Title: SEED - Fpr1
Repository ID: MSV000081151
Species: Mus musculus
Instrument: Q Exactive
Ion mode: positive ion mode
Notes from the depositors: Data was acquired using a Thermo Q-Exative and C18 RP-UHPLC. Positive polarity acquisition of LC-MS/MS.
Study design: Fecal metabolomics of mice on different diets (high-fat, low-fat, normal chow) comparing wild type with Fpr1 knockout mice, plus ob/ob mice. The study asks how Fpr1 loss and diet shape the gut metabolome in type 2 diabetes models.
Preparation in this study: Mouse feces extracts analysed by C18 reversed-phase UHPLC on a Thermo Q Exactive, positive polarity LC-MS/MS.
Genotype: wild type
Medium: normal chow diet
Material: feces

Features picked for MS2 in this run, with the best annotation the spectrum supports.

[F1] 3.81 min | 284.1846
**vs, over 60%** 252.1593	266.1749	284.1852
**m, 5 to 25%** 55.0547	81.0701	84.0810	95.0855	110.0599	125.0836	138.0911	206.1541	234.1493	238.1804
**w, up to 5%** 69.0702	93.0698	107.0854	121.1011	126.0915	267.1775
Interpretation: The ion is C15H26NO4+.
Peaks: m/z 55.0547 C4H7+ | m/z 81.0701 C6H9+ | m/z 84.0810 C5H10N+ | m/z 95.0855 C7H11+ (loss of C8H15NO4) | m/z 110.0599 C6H8NO+ (loss of C9H18O3) | m/z 138.0911 C8H12NO+ (loss of C7H14O3) | m/z 206.1541 C13H20NO+ (loss of C2H6O3) | m/z 234.1493 C14H20NO2+ (loss of CH6O2) | m/z 238.1804 C14H24NO2+ (loss of CH2O2) | m/z 252.1593 C14H22NO3+ (loss of CH4O) | m/z 266.1749 C15H24NO3+ (loss of H2O) | m/z 284.1852 precursor

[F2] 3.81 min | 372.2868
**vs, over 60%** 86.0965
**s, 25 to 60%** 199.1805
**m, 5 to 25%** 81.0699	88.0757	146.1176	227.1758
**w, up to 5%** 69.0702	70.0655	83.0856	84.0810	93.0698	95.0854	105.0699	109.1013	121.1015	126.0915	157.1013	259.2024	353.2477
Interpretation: Likely formula C19H37N3O4 ([M+H]+, ion C19H38N3O4+).
Peaks: m/z 70.0655 C4H8N+ | m/z 81.0699 C6H9+ | m/z 86.0965 C5H12N+ | m/z 88.0757 C4H10NO+ | m/z 95.0854 C7H11+ | m/z 109.1013 C8H13+ | m/z 146.1176 C7H16NO2+ | m/z 199.1805 C11H23N2O+ (loss of C8H15NO3) | m/z 227.1758 C12H23N2O2+ (loss of C7H15NO2)

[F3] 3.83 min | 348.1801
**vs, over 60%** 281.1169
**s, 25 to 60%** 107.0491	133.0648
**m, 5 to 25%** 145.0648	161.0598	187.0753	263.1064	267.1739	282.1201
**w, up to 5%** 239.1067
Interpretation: Likely formula C19H22O5 ([M+NH4]+, ion C19H26NO5+).
Peaks: m/z 107.0491 C7H7O+ | m/z 133.0648 C9H9O+ | m/z 145.0648 C10H9O+ | m/z 161.0598 C10H9O2+ (loss of C9H17NO3) | m/z 187.0753 C12H11O2+ (loss of C7H15NO3) | m/z 239.1067 C16H15O2+ (loss of C3H11NO3) | m/z 263.1064 C18H15O2+ (loss of CH11NO3) | m/z 281.1169 C18H17O3+ (loss of CH9NO2)

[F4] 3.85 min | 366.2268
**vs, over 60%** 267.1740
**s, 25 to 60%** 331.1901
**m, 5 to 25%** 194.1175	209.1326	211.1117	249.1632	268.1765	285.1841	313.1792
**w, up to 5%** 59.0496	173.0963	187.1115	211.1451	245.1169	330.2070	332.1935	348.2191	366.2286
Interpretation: Likely formula C20H28O5 ([M+NH4]+, ion C20H32NO5+). Class: Prenol lipids.
Peaks: m/z 59.0496 C3H7O+ | m/z 187.1115 C13H15O+ (loss of C7H17NO4) | m/z 194.1175 C11H16NO2+ (loss of C9H16O3) | m/z 249.1632 C19H21+ (loss of CH11NO5) | m/z 267.1740 C19H23O+ (loss of CH9NO4) | m/z 285.1841 C19H25O2+ (loss of CH7NO3) | m/z 313.1792 C20H25O3+ (loss of 2 H2O + NH3) | m/z 331.1901 C20H27O4+ (loss of H2O + NH3) | m/z 366.2286 precursor

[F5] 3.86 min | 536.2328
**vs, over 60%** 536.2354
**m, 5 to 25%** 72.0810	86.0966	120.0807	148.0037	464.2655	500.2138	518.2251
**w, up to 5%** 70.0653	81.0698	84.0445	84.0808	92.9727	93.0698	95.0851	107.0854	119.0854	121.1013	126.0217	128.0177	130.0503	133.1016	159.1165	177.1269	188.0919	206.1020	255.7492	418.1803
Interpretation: Formula only (level 4): ion C23H38NO13+; adduct uncertain.
Peaks: m/z 70.0653 C4H8N+ | m/z 72.0810 C4H10N+ | m/z 81.0698 C6H9+ | m/z 84.0445 C4H6NO+ | m/z 84.0808 C5H10N+ | m/z 86.0966 C5H12N+ | m/z 93.0698 C7H9+ | m/z 95.0851 C7H11+ | m/z 107.0854 C8H11+ | m/z 119.0854 C9H11+ | m/z 120.0807 C8H10N+ | m/z 121.1013 C9H13+ | m/z 130.0503 C5H8NO3+ | m/z 133.1016 C10H13+ | m/z 159.1165 C12H15+ | m/z 177.1269 C12H17O+ | m/z 188.0919 C8H14NO4+ | m/z 206.1020 C8H16NO5+ | m/z 500.2138 C23H34NO11+ (loss of 2 H2O) | m/z 518.2251 C23H36NO12+ (loss of H2O) | m/z 536.2354 precursor

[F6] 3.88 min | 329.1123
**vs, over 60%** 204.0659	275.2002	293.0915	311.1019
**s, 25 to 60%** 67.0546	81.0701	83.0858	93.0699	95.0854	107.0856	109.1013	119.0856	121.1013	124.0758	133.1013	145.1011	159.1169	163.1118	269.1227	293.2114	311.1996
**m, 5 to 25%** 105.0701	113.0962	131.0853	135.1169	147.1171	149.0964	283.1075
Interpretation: Ion formula probably C17H17N2O5+.
Peaks: m/z 67.0546 C5H7+ | m/z 81.0701 C6H9+ | m/z 83.0858 C6H11+ | m/z 93.0699 C7H9+ | m/z 95.0854 C7H11+ | m/z 105.0701 C8H9+ | m/z 107.0856 C8H11+ | m/z 119.0856 C9H11+ | m/z 121.1013 C9H13+ | m/z 124.0758 C7H10NO+ | m/z 131.0853 C10H11+ (loss of C7H6N2O5) | m/z 133.1013 C10H13+ (loss of C7H4N2O5) | m/z 145.1011 C11H13+ (loss of C6H4N2O5) | m/z 149.0964 C10H13O+ (loss of C7H4N2O4) | m/z 204.0659 C11H10NO3+ (loss of C6H7NO2) | m/z 283.1075 C16H15N2O3+ (loss of CH2O2) | m/z 293.0915 C17H13N2O3+ (loss of 2 H2O) | m/z 311.1019 C17H15N2O4+ (loss of H2O)

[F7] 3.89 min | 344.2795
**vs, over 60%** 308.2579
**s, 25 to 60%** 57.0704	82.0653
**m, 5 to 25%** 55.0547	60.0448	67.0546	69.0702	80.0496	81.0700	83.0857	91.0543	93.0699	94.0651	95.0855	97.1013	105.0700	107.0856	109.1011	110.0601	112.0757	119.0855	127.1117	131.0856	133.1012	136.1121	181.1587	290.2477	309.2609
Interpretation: The ion is C19H38NO4+.
Peaks: m/z 55.0547 C4H7+ | m/z 57.0704 C4H9+ | m/z 60.0448 C2H6NO+ | m/z 67.0546 C5H7+ | m/z 69.0702 C5H9+ | m/z 80.0496 C5H6N+ | m/z 81.0700 C6H9+ | m/z 82.0653 C5H8N+ | m/z 83.0857 C6H11+ | m/z 91.0543 C7H7+ | m/z 93.0699 C7H9+ | m/z 94.0651 C6H8N+ | m/z 95.0855 C7H11+ | m/z 97.1013 C7H13+ | m/z 105.0700 C8H9+ | m/z 107.0856 C8H11+ | m/z 109.1011 C8H13+ | m/z 110.0601 C6H8NO+ | m/z 112.0757 C6H10NO+ | m/z 119.0855 C9H11+ | m/z 127.1117 C8H15O+ | m/z 131.0856 C10H11+ | m/z 133.1012 C10H13+ | m/z 136.1121 C9H14N+ | m/z 181.1587 C12H21O+ (loss of C7H17NO3) | m/z 290.2477 C19H32NO+ (loss of 3 H2O) | m/z 308.2579 C19H34NO2+ (loss of 2 H2O)

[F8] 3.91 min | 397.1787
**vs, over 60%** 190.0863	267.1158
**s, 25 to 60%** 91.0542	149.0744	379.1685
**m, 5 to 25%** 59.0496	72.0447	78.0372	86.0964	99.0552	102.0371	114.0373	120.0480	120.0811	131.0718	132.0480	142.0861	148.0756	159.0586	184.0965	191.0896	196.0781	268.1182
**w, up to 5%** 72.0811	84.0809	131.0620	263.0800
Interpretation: Likely formula C19H28N2O5S ([M+H]+, ion C19H29N2O5S+).
Ranked candidates for C19H28N2O5S [M+H]+: CC(C)(CO)C(O)C(=O)NCCC(=O)NCCSC(=O)Cc1ccccc1 (in silico): 21% | none of these: 79%
Peaks: m/z 59.0496 C3H7O+ | m/z 72.0447 C3H6NO+ | m/z 78.0372 C2H8NS+ | m/z 86.0964 C5H12N+ | m/z 91.0542 C7H7+ | m/z 99.0552 C4H7N2O+ | m/z 102.0371 C4H8NS+ | m/z 114.0373 C5H8NS+ | m/z 120.0480 C4H10NOS+ | m/z 120.0811 C8H10N+ | m/z 132.0480 C5H10NOS+ | m/z 142.0861 C7H12NO2+ | m/z 148.0756 C9H10NO+ | m/z 149.0744 C5H13N2OS+ | m/z 159.0586 C6H11N2OS+ | m/z 184.0965 C9H14NO3+ | m/z 190.0863 C11H12NO2+ | m/z 196.0781 C10H14NOS+ | m/z 267.1158 C13H19N2O2S+ (loss of C6H10O3) | m/z 379.1685 C19H27N2O4S+ (loss of H2O)

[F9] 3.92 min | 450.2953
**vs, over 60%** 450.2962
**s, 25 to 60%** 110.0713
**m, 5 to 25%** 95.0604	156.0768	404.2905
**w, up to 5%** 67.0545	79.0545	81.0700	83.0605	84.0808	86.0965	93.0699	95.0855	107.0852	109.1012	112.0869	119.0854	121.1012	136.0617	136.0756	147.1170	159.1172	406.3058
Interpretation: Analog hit: a known compound | CC12CCC(O)CC1CCC1C2C(O)CC2(C)C1CCC2(O)C(CO)NC(Cc1cnc[nH]1)C(=O)O | [M+H]+ | delta -56.0262 | -C3H4O. 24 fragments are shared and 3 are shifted. Ion C24H40N3O5+, neutral C24H39N3O5. Treat the relationship as a lead only.
Peaks: m/z 79.0545 C6H7+ | m/z 81.0700 C6H9+ | m/z 83.0605 C4H7N2+ | m/z 93.0699 C7H9+ | m/z 95.0604 C5H7N2+ | m/z 95.0855 C7H11+ | m/z 107.0852 C8H11+ | m/z 109.1012 C8H13+ | m/z 110.0713 C5H8N3+ | m/z 112.0869 C5H10N3+ | m/z 119.0854 C9H11+ | m/z 121.1012 C9H13+ | m/z 147.1170 C11H15+ | m/z 156.0768 C6H10N3O2+ | m/z 159.1172 C12H15+ | m/z 404.2905 C23H38N3O3+ (loss of CH2O2) | m/z 406.3058 C23H40N3O3+ (loss of CO2) | m/z 450.2962 precursor

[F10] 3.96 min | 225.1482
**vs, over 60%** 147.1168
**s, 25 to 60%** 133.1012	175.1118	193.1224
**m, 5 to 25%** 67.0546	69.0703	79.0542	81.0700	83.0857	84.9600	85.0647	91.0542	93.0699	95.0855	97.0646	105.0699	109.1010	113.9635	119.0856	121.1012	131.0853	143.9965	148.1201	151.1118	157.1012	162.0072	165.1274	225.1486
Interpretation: Likely formula C13H20O3 ([M+H]+, ion C13H21O3+).
Ranked candidates for C13H20O3 [M+H]+: Methyl jasmonate, CCC=CCC1C(=O)CCC1CC(=O)OC: 13% | methyl 7-(5-oxocyclopenten-1-yl)heptanoate, COC(=O)CCCCCCC1=CCCC1=O: 7% | none of these: 80%
Peaks: m/z 67.0546 C5H7+ (loss of C8H14O3) | m/z 69.0703 C5H9+ (loss of C8H12O3) | m/z 79.0542 C6H7+ (loss of C7H14O3) | m/z 81.0700 C6H9+ (loss of C7H12O3) | m/z 83.0857 C6H11+ (loss of C7H10O3) | m/z 85.0647 C5H9O+ (loss of C8H12O2) | m/z 91.0542 C7H7+ (loss of C6H14O3) | m/z 93.0699 C7H9+ (loss of C6H12O3) | m/z 95.0855 C7H11+ (loss of C6H10O3) | m/z 97.0646 C6H9O+ (loss of C7H12O2) | m/z 105.0699 C8H9+ (loss of C5H12O3) | m/z 109.1010 C8H13+ (loss of C5H8O3) | m/z 119.0856 C9H11+ (loss of C4H10O3) | m/z 121.1012 C9H13+ (loss of C4H8O3) | m/z 131.0853 C10H11+ (loss of C3H10O3) | m/z 133.1012 C10H13+ (loss of C3H8O3) | m/z 147.1168 C11H15+ (loss of C2H6O3) | m/z 151.1118 C10H15O+ (loss of C3H6O2) | m/z 157.1012 C12H13+ (loss of CH8O3) | m/z 165.1274 C11H17O+ (loss of C2H4O2) | m/z 175.1118 C12H15O+ (loss of CH6O2) | m/z 193.1224 C12H17O2+ (loss of CH4O) | m/z 225.1486 precursor

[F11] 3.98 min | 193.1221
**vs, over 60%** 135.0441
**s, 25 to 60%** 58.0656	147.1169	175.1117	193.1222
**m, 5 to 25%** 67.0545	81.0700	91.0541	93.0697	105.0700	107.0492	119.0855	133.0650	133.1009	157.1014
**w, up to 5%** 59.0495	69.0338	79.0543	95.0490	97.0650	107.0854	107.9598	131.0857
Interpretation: The ion is C12H17O2+. May be an in-source fragment of F10.
Peaks: m/z 67.0545 C5H7+ (loss of C7H10O2) | m/z 69.0338 C4H5O+ (loss of C8H12O) | m/z 81.0700 C6H9+ (loss of C6H8O2) | m/z 91.0541 C7H7+ (loss of C5H10O2) | m/z 93.0697 C7H9+ (loss of C5H8O2) | m/z 97.0650 C6H9O+ (loss of C6H8O) | m/z 105.0700 C8H9+ (loss of C4H8O2) | m/z 107.0492 C7H7O+ (loss of C5H10O) | m/z 107.0854 C8H11+ (loss of C4H6O2) | m/z 119.0855 C9H11+ (loss of C3H6O2) | m/z 133.0650 C9H9O+ (loss of C3H8O) | m/z 133.1009 C10H13+ (loss of C2H4O2) | m/z 135.0441 C8H7O2+ (loss of C4H10) | m/z 147.1169 C11H15+ (loss of CH2O2) | m/z 157.1014 C12H13+ (loss of 2 H2O) | m/z 175.1117 C12H15O+ (loss of H2O) | m/z 193.1222 precursor

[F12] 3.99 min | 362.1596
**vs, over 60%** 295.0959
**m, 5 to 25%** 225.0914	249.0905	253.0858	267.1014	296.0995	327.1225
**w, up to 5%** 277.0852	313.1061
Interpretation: Likely formula C19H20O6 ([M+NH4]+, ion C19H24NO6+).
Peaks: m/z 225.0914 C15H13O2+ (loss of C4H11NO4) | m/z 249.0905 C17H13O2+ (loss of C2H11NO4) | m/z 253.0858 C16H13O3+ (loss of C3H11NO3) | m/z 267.1014 C17H15O3+ (loss of C2H9NO3) | m/z 295.0959 C18H15O4+ (loss of CH9NO2) | m/z 327.1225 C19H19O5+ (loss of H2O + NH3)

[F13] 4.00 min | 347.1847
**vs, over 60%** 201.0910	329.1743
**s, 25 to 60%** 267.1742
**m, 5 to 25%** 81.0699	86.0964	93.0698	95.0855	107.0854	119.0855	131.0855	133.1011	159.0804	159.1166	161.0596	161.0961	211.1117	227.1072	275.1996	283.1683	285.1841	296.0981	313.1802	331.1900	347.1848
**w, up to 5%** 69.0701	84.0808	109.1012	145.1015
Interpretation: The ion is C20H27O5+.
Peaks: m/z 69.0701 C5H9+ | m/z 81.0699 C6H9+ | m/z 93.0698 C7H9+ | m/z 95.0855 C7H11+ | m/z 107.0854 C8H11+ | m/z 109.1012 C8H13+ | m/z 119.0855 C9H11+ | m/z 131.0855 C10H11+ | m/z 133.1011 C10H13+ | m/z 145.1015 C11H13+ | m/z 159.0804 C11H11O+ (loss of C9H16O4) | m/z 159.1166 C12H15+ (loss of C8H12O5) | m/z 161.0596 C10H9O2+ (loss of C10H18O3) | m/z 161.0961 C11H13O+ (loss of C9H14O4) | m/z 201.0910 C13H13O2+ (loss of C7H14O3) | m/z 211.1117 C15H15O+ (loss of C5H12O4) | m/z 227.1072 C15H15O2+ (loss of C5H12O3) | m/z 267.1742 C19H23O+ (loss of CH4O4) | m/z 275.1996 C18H27O2+ (loss of C2O3) | m/z 283.1683 C19H23O2+ (loss of CH2O2 + H2O) | m/z 285.1841 C19H25O2+ (loss of CH2O3) | m/z 329.1743 C20H25O4+ (loss of H2O) | m/z 347.1848 precursor

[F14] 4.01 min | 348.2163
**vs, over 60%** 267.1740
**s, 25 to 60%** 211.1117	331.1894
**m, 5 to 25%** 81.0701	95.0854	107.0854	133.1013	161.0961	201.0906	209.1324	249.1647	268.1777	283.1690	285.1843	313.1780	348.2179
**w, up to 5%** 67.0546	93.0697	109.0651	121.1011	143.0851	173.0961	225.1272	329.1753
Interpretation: The ion is C20H30NO4+.
Peaks: m/z 67.0546 C5H7+ | m/z 81.0701 C6H9+ | m/z 93.0697 C7H9+ | m/z 95.0854 C7H11+ | m/z 107.0854 C8H11+ | m/z 109.0651 C7H9O+ | m/z 121.1011 C9H13+ | m/z 133.1013 C10H13+ | m/z 143.0851 C11H11+ | m/z 161.0961 C11H13O+ (loss of C9H17NO3) | m/z 173.0961 C12H13O+ (loss of C8H17NO3) | m/z 201.0906 C13H13O2+ (loss of C7H17NO2) | m/z 249.1647 C19H21+ (loss of CH9NO4) | m/z 267.1740 C19H23O+ (loss of CH7NO3) | m/z 283.1690 C19H23O2+ (loss of CH7NO2) | m/z 285.1843 C19H25O2+ (loss of CH5NO2) | m/z 313.1780 C20H25O3+ (loss of H2O + NH3) | m/z 331.1894 C20H27O4+ (loss of NH3) | m/z 348.2179 precursor

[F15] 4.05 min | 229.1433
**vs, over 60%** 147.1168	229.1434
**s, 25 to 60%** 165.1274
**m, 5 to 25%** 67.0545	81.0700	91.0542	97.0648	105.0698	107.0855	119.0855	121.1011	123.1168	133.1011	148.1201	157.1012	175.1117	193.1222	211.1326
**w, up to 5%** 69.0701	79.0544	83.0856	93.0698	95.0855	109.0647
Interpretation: FA 12:2;O2, C12H20O4, [M+H]+ (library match). Belongs to fatty acid.
Peaks: m/z 67.0545 C5H7+ (loss of C7H14O4) | m/z 69.0701 C5H9+ (loss of C7H12O4) | m/z 79.0544 C6H7+ (loss of C6H14O4) | m/z 81.0700 C6H9+ (loss of C6H12O4) | m/z 83.0856 C6H11+ (loss of C6H10O4) | m/z 91.0542 C7H7+ (loss of C5H14O4) | m/z 93.0698 C7H9+ (loss of C5H12O4) | m/z 95.0855 C7H11+ (loss of C5H10O4) | m/z 97.0648 C6H9O+ (loss of C6H12O3) | m/z 105.0698 C8H9+ (loss of C4H12O4) | m/z 107.0855 C8H11+ (loss of C4H10O4) | m/z 109.0647 C7H9O+ (loss of C5H12O3) | m/z 119.0855 C9H11+ (loss of C3H10O4) | m/z 121.1011 C9H13+ (loss of C3H8O4) | m/z 123.1168 C9H15+ (loss of C3H6O4) | m/z 133.1011 C10H13+ (loss of C2H8O4) | m/z 147.1168 C11H15+ (loss of CH6O4) | m/z 157.1012 C12H13+ (loss of H8O4) | m/z 165.1274 C11H17O+ (loss of CH2O2 + H2O) | m/z 175.1117 C12H15O+ (loss of 3 H2O) | m/z 193.1222 C12H17O2+ (loss of 2 H2O) | m/z 229.1434 precursor

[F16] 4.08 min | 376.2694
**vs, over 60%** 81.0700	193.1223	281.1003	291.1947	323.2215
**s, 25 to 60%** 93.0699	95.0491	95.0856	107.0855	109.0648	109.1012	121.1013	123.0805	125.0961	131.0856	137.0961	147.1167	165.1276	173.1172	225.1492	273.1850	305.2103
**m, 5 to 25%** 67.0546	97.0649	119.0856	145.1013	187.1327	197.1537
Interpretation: Likely formula C19H34O6 ([M+NH4]+, ion C19H38NO6+).
Peaks: m/z 67.0546 C5H7+ | m/z 81.0700 C6H9+ | m/z 93.0699 C7H9+ | m/z 95.0491 C6H7O+ | m/z 95.0856 C7H11+ | m/z 97.0649 C6H9O+ | m/z 107.0855 C8H11+ | m/z 109.0648 C7H9O+ | m/z 109.1012 C8H13+ | m/z 119.0856 C9H11+ | m/z 121.1013 C9H13+ | m/z 123.0805 C8H11O+ | m/z 125.0961 C8H13O+ | m/z 131.0856 C10H11+ | m/z 137.0961 C9H13O+ | m/z 145.1013 C11H13+ | m/z 147.1167 C11H15+ | m/z 165.1276 C11H17O+ | m/z 173.1172 C9H17O3+ | m/z 187.1327 C10H19O3+ (loss of C9H19NO3) | m/z 193.1223 C12H17O2+ (loss of C7H21NO4) | m/z 197.1537 C12H21O2+ (loss of C7H17NO4) | m/z 273.1850 C18H25O2+ (loss of CH13NO4) | m/z 291.1947 C18H27O3+ (loss of CH11NO3) | m/z 305.2103 C19H29O3+ (loss of H9NO3) | m/z 323.2215 C19H31O4+ (loss of 2 H2O + NH3)

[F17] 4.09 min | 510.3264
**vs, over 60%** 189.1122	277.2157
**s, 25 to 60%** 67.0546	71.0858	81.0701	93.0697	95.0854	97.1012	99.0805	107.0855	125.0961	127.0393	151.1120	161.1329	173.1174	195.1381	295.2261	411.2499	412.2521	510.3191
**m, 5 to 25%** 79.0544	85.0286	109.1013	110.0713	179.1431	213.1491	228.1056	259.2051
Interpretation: The ion is C24H48NO10+.
Peaks: m/z 67.0546 C5H7+ | m/z 71.0858 C5H11+ | m/z 79.0544 C6H7+ | m/z 81.0701 C6H9+ | m/z 85.0286 C4H5O2+ | m/z 93.0697 C7H9+ | m/z 95.0854 C7H11+ | m/z 97.1012 C7H13+ | m/z 99.0805 C6H11O+ | m/z 107.0855 C8H11+ | m/z 109.1013 C8H13+ | m/z 125.0961 C8H13O+ | m/z 127.0393 C6H7O3+ | m/z 151.1120 C10H15O+ | m/z 161.1329 C12H17+ | m/z 173.1174 C9H17O3+ | m/z 179.1431 C12H19O+ | m/z 189.1122 C9H17O4+ | m/z 195.1381 C12H19O2+ | m/z 213.1491 C12H21O3+ | m/z 259.2051 C18H27O+ | m/z 277.2157 C18H29O2+ | m/z 412.2521 C18H38NO9+ (loss of C6H10O)

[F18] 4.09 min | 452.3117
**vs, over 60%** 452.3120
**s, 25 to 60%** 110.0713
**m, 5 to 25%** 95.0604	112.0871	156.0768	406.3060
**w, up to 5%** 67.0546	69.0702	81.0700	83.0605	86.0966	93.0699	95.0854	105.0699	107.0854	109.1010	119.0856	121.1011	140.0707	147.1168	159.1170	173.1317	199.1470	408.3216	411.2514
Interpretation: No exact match. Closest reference: His-CA, CC(CCC(=O)NC(Cc1c[nH]cn1)C(=O)O)C1CCC2C3C(O)CC4CC(O)CCC4(C)C3CC(O)C12C ([M+H-H2O]+ 528.3432), shifted by -76.0313 (-C6H4). 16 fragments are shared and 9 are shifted. That gives C24H42N3O5+. The formula is firmer than the structure.
Peaks: m/z 67.0546 C5H7+ | m/z 69.0702 C5H9+ | m/z 81.0700 C6H9+ | m/z 83.0605 C4H7N2+ | m/z 93.0699 C7H9+ | m/z 95.0604 C5H7N2+ | m/z 95.0854 C7H11+ | m/z 105.0699 C8H9+ | m/z 107.0854 C8H11+ | m/z 109.1010 C8H13+ | m/z 110.0713 C5H8N3+ | m/z 112.0871 C5H10N3+ | m/z 119.0856 C9H11+ | m/z 121.1011 C9H13+ | m/z 147.1168 C11H15+ | m/z 156.0768 C6H10N3O2+ | m/z 159.1170 C12H15+ | m/z 199.1470 C15H19+ | m/z 452.3120 precursor

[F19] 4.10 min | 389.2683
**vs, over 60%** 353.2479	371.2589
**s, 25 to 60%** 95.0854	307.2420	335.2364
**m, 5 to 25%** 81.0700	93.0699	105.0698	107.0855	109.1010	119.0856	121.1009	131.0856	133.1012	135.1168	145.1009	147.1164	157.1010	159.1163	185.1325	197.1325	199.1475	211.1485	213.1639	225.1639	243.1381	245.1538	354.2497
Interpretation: The ion is best explained as C24H37O4+.
Peaks: m/z 81.0700 C6H9+ | m/z 93.0699 C7H9+ | m/z 95.0854 C7H11+ | m/z 105.0698 C8H9+ | m/z 107.0855 C8H11+ | m/z 109.1010 C8H13+ | m/z 119.0856 C9H11+ | m/z 121.1009 C9H13+ | m/z 131.0856 C10H11+ | m/z 133.1012 C10H13+ | m/z 135.1168 C10H15+ | m/z 145.1009 C11H13+ | m/z 147.1164 C11H15+ | m/z 157.1010 C12H13+ | m/z 159.1163 C12H15+ | m/z 185.1325 C14H17+ | m/z 197.1325 C15H17+ (loss of C9H20O4) | m/z 199.1475 C15H19+ (loss of C9H18O4) | m/z 211.1485 C16H19+ (loss of C8H18O4) | m/z 213.1639 C16H21+ (loss of C8H16O4) | m/z 225.1639 C17H21+ (loss of C7H16O4) | m/z 243.1381 C16H19O2+ (loss of C8H18O2) | m/z 245.1538 C16H21O2+ (loss of C8H16O2) | m/z 307.2420 C23H31+ (loss of CH6O4) | m/z 335.2364 C24H31O+ (loss of 3 H2O) | m/z 353.2479 C24H33O2+ (loss of 2 H2O) | m/z 371.2589 C24H35O3+ (loss of H2O)

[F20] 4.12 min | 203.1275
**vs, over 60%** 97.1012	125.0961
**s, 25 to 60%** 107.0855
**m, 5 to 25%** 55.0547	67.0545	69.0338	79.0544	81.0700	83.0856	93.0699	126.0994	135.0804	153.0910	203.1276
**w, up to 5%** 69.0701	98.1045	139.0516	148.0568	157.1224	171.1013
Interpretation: The ion is C10H19O4+.
Peaks: m/z 55.0547 C4H7+ (loss of C6H12O4) | m/z 67.0545 C5H7+ (loss of C5H12O4) | m/z 69.0338 C4H5O+ (loss of C6H14O3) | m/z 69.0701 C5H9+ (loss of C5H10O4) | m/z 79.0544 C6H7+ (loss of C4H12O4) | m/z 81.0700 C6H9+ (loss of C4H10O4) | m/z 83.0856 C6H11+ (loss of C4H8O4) | m/z 93.0699 C7H9+ (loss of C3H10O4) | m/z 97.1012 C7H13+ (loss of C3H6O4) | m/z 107.0855 C8H11+ (loss of C2H8O4) | m/z 125.0961 C8H13O+ (loss of C2H6O3) | m/z 135.0804 C9H11O+ (loss of CH8O3) | m/z 153.0910 C9H13O2+ (loss of CH6O2) | m/z 157.1224 C9H17O2+ (loss of CH2O2) | m/z 203.1276 precursor

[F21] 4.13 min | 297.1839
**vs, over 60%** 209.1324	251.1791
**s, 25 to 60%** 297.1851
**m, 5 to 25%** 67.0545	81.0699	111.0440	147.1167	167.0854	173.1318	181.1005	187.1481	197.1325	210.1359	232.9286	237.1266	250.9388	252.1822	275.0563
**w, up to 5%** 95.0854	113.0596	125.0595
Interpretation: The ion is C20H25O2+.
Ranked candidates for C20H24O2 [M+H]+: CC(C)c1ccc2c(c1)CCC1C3=C(CCC21C)C(=O)OC3: 29% | none of these: 71%
Peaks: m/z 67.0545 C5H7+ | m/z 81.0699 C6H9+ | m/z 111.0440 C6H7O2+ (loss of C14H18) | m/z 147.1167 C11H15+ (loss of C9H10O2) | m/z 167.0854 C13H11+ (loss of C7H14O2) | m/z 173.1318 C13H17+ (loss of C7H8O2) | m/z 181.1005 C14H13+ (loss of C6H12O2) | m/z 187.1481 C14H19+ (loss of C6H6O2) | m/z 197.1325 C15H17+ (loss of C5H8O2) | m/z 209.1324 C16H17+ (loss of C4H8O2) | m/z 237.1266 C17H17O+ (loss of C3H8O) | m/z 251.1791 C19H23+ (loss of CH2O2) | m/z 297.1851 precursor

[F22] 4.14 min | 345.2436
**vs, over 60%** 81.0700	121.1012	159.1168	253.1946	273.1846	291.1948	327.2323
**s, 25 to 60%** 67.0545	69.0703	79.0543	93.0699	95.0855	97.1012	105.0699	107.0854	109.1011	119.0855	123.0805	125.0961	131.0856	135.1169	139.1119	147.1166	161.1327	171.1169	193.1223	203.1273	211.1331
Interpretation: Ion formula probably C22H33O3+.
Peaks: m/z 67.0545 C5H7+ | m/z 69.0703 C5H9+ | m/z 79.0543 C6H7+ | m/z 81.0700 C6H9+ | m/z 93.0699 C7H9+ | m/z 95.0855 C7H11+ | m/z 97.1012 C7H13+ | m/z 105.0699 C8H9+ | m/z 107.0854 C8H11+ | m/z 109.1011 C8H13+ | m/z 119.0855 C9H11+ | m/z 121.1012 C9H13+ | m/z 123.0805 C8H11O+ | m/z 125.0961 C8H13O+ | m/z 131.0856 C10H11+ | m/z 135.1169 C10H15+ | m/z 139.1119 C9H15O+ | m/z 147.1166 C11H15+ (loss of C11H18O3) | m/z 159.1168 C12H15+ (loss of C10H18O3) | m/z 161.1327 C12H17+ (loss of C10H16O3) | m/z 171.1169 C13H15+ (loss of C9H18O3) | m/z 193.1223 C12H17O2+ (loss of C10H16O) | m/z 211.1331 C12H19O3+ (loss of C10H14) | m/z 253.1946 C19H25+ (loss of C3H8O3) | m/z 273.1846 C18H25O2+ (loss of C4H8O) | m/z 291.1948 C18H27O3+ (loss of C4H6) | m/z 327.2323 C22H31O2+ (loss of H2O)
